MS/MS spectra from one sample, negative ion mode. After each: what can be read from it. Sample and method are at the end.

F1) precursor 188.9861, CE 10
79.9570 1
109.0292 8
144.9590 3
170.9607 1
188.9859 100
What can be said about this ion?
Likely formula C6H6O5S ([M-H]-, ion C6H5O5S-).
Peaks:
- 109.0292 = C6H5O2- loss of SO3
- 144.9590 = C4HO4S- loss of C2H4O
- 188.9859 = C6H5O5S- precursor
Structure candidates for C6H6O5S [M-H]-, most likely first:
- Quinol sulfate, O=S(=O)(O)Oc1ccc(O)cc1 0.18
- O=S1(=O)OC2C(O)C3=CC1C2O3 0.13
- 2-hydroperoxybenzenesulfonic acid, O=S(=O)(O)c1ccccc1OO 0.13
- Dobesilic acid, O=S(=O)(O)c1cc(O)ccc1O 0.08
- not listed 0.48

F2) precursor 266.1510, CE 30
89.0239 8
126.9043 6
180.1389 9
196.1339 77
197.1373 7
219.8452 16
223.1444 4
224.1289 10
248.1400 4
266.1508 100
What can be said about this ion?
Likely formula C13H21N3O3 ([M-H]-, ion C13H20N3O3-).
Peaks:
- 89.0239 = C3H5O3-
- 180.1389 = C11H18NO- loss of C2H2N2O2
- 196.1339 = C11H18NO2- loss of C2H2N2O
- 223.1444 = C12H19N2O2- loss of HNCO
- 224.1289 = C12H18NO3- loss of CH2N2
- 248.1400 = C13H18N3O2- loss of H2O
- 266.1508 = C13H20N3O3- precursor

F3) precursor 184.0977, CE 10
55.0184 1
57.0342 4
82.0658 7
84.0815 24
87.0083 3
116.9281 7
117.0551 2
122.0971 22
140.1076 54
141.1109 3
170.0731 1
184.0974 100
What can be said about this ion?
Composition C9H14NO3-; not identified further.
Peaks:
- 57.0342 = C3H5O-
- 82.0658 = C5H8N-
- 84.0815 = C5H10N-
- 87.0083 = C3H3O3- loss of C6H11N
- 117.0551 = C5H9O3- loss of C4H5N
- 122.0971 = C8H12N- loss of CH2O3
- 140.1076 = C8H14NO- loss of CO2
- 184.0974 = C9H14NO3- precursor

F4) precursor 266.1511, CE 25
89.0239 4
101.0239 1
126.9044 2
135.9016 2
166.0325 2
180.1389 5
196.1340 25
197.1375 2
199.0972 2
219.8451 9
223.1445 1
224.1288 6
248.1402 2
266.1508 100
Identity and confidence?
Likely formula C13H21N3O3 ([M-H]-, ion C13H20N3O3-).
Peaks:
- 89.0239 = C3H5O3-
- 101.0239 = C4H5O3-
- 180.1389 = C11H18NO- loss of C2H2N2O2
- 196.1340 = C11H18NO2- loss of C2H2N2O
- 224.1288 = C12H18NO3- loss of CH2N2
- 248.1402 = C13H18N3O2- loss of H2O
- 266.1508 = C13H20N3O3- precursor

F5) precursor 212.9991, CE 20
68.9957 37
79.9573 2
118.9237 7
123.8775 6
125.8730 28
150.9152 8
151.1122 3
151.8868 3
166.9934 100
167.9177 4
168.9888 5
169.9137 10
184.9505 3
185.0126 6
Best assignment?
Composition C4H3F6O3-; not identified further.
Peaks:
- 68.9957 = CF3-
- 166.9934 = C3HF6O- loss of CH2O2

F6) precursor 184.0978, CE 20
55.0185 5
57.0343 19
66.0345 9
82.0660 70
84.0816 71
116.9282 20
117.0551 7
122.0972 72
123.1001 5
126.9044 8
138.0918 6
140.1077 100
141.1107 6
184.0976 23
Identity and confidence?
Composition C9H14NO3-; not identified further.
Peaks:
- 55.0185 = C3H3O-
- 57.0343 = C3H5O-
- 66.0345 = C4H4N-
- 82.0660 = C5H8N-
- 84.0816 = C5H10N-
- 117.0551 = C5H9O3- loss of C4H5N
- 122.0972 = C8H12N- loss of CH2O3
- 138.0918 = C8H12NO- loss of CH2O2
- 140.1077 = C8H14NO- loss of CO2
- 184.0976 = C9H14NO3- precursor

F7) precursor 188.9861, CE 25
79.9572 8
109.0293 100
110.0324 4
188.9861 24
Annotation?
Likely formula C6H6O5S ([M-H]-, ion C6H5O5S-).
Peaks:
- 109.0293 = C6H5O2- loss of SO3
- 188.9861 = C6H5O5S- precursor
Structure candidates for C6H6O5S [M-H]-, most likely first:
- Pyrocatechol sulfate, O=S(=O)(O)Oc1ccccc1O 0.14
- resorcinol sulfate, O=S(=O)(O)Oc1cccc(O)c1 0.08
- Quinol sulfate, O=S(=O)(O)Oc1ccc(O)cc1 0.04
- not listed 0.74

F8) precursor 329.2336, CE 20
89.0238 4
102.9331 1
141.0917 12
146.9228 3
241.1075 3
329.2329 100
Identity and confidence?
Composition C18H33O5-; not identified further.
Peaks:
- 89.0238 = C3H5O3-
- 141.0917 = C8H13O2-
- 329.2329 = C18H33O5- precursor

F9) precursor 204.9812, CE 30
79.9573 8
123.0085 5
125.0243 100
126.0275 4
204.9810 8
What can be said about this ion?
Likely formula C6H6O6S ([M-H]-, ion C6H5O6S-). Likely class: Organic sulfuric acids and derivatives.
Peaks:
- 125.0243 = C6H5O3- loss of SO3
- 204.9810 = C6H5O6S- precursor
Structure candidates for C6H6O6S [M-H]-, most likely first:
- Pyrogallol-2-O-sulfate, O=S(=O)(O)Oc1c(O)cccc1O 0.06
- 4-hydroxycatechol sulfate, O=S(=O)(O)Oc1cc(O)ccc1O 0.06
- Pyrogallol-1-O-sulphate, O=S(=O)(O)Oc1cccc(O)c1O 0.04
- (3,4-dihydroxyphenyl) hydrogen sulfate, O=S(=O)(O)Oc1ccc(O)c(O)c1 (in silico) 0.04
- not listed 0.80

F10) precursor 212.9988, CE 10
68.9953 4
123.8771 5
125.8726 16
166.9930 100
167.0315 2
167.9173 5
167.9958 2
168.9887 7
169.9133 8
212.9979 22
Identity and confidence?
Composition C4H3F6O3-; not identified further.
Peaks:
- 166.9930 = C3HF6O- loss of CH2O2
- 212.9979 = C4H3F6O3- precursor

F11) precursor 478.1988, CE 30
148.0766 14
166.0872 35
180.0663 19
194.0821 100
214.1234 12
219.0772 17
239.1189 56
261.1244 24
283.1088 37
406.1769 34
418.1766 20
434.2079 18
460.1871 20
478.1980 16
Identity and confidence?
Composition C26H28N3O6-; not identified further. Likely class: Tetrapyrroles and derivatives.
Peaks:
- 148.0766 = C9H10NO-
- 166.0872 = C9H12NO2-
- 180.0663 = C9H10NO3-
- 194.0821 = C10H12NO3-
- 214.1234 = C14H16NO-
- 219.0772 = C11H11N2O3-
- 239.1189 = C15H15N2O-
- 261.1244 = C14H17N2O3-
- 283.1088 = C16H15N2O3-
- 406.1769 = C23H24N3O4- loss of C3H4O2
- 418.1766 = C24H24N3O4- loss of C2H4O2
- 434.2079 = C25H28N3O4- loss of CO2
- 460.1871 = C26H26N3O5- loss of H2O
- 478.1980 = C26H28N3O6- precursor

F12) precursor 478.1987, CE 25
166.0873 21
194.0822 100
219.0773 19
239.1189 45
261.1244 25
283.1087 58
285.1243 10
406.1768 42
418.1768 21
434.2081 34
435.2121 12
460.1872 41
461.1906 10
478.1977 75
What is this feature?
Composition C26H28N3O6-; not identified further. Likely class: Tetrapyrroles and derivatives.
Peaks:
- 166.0873 = C9H12NO2-
- 194.0822 = C10H12NO3-
- 219.0773 = C11H11N2O3-
- 239.1189 = C15H15N2O-
- 261.1244 = C14H17N2O3-
- 283.1087 = C16H15N2O3-
- 285.1243 = C16H17N2O3-
- 406.1768 = C23H24N3O4- loss of C3H4O2
- 418.1768 = C24H24N3O4- loss of C2H4O2
- 434.2081 = C25H28N3O4- loss of CO2
- 460.1872 = C26H26N3O5- loss of H2O
- 478.1977 = C26H28N3O6- precursor

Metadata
Source given for the study: Homo sapiens
Dataset: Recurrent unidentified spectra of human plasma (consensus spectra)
